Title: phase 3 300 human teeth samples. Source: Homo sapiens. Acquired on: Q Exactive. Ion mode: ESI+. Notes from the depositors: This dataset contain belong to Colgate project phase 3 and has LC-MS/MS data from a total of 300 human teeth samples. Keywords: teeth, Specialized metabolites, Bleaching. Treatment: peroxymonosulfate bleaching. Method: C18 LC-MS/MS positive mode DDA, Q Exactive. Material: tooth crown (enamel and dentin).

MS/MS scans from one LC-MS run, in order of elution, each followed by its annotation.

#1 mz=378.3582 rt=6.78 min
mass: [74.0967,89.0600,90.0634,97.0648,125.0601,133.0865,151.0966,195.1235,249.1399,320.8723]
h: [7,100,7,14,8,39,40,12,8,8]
assignment: [null,null,null,"C6H9O+",null,null,"C6H15O4+",null,null,null]
Best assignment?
Likely formula C21H44O4 ([M+NH4]+, ion C21H48NO4+). (p = 0.94).
Possible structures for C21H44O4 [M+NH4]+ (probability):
2-[2-(2-pentadecoxyethoxy)ethoxy]ethanol, CCCCCCCCCCCCCCCOCCOCCOCCO (48%)
other (52%)

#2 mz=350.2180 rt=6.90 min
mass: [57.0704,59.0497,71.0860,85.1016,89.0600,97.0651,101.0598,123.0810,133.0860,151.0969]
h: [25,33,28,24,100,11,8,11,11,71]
assignment: ["C4H9+","C3H7O+","C5H11+","C6H13+","C4H9O2+","C6H9O+","C5H9O2+",null,"C6H13O3+","C6H15O4+ loss of C10H17NO3"]
Identity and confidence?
Likely formula C16H28O7 ([M+NH4]+, ion C16H32NO7+). (p = 0.83)

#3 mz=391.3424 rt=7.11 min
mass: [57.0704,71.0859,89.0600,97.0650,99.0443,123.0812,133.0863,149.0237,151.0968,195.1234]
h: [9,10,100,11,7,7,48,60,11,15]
assignment: ["C4H9+","C5H11+",null,"C6H9O+","C5H7O2+",null,null,null,"C6H15O4+","C8H19O5+ loss of C14H28"]
Best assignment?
Likely formula C22H46O5 ([M+H]+, ion C22H47O5+). Class: Organooxygen compounds. (p = 0.97).
Possible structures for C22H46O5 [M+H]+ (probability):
2-[2-[2-(2-tetradecoxyethoxy)ethoxy]ethoxy]ethanol, CCCCCCCCCCCCCCOCCOCCOCCOCCO (49%)
other (51%)

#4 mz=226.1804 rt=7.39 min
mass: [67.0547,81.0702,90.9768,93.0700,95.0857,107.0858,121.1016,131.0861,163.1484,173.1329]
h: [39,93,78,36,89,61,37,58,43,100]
assignment: ["C5H7+ loss of C8H17NO2","C6H9+ loss of C7H15NO2",null,"C7H9+ loss of C6H15NO2","C7H11+ loss of C6H13NO2","C8H11+ loss of C5H13NO2","C9H13+ loss of C4H11NO2","C10H11+ loss of C3H13NO2","C12H19+ loss of CH5NO2","C13H17+ loss of 2 H2O + NH3"]
Which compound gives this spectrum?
Composition C13H24NO2+; not identified further. (p = 1.00)

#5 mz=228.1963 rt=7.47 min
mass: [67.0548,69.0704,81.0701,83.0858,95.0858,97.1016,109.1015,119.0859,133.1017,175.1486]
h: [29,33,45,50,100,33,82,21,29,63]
assignment: ["C5H7+ loss of C8H19NO2","C5H9+ loss of C8H17NO2","C6H9+ loss of C7H17NO2","C6H11+ loss of C7H15NO2","C7H11+ loss of C6H15NO2","C7H13+ loss of C6H13NO2","C8H13+ loss of C5H13NO2","C9H11+ loss of C4H15NO2","C10H13+ loss of C3H13NO2","C13H19+ loss of 2 H2O + NH3"]
Annotation?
Composition C13H26NO2+; not identified further. Class: Fatty Acyls. (p = 1.00)
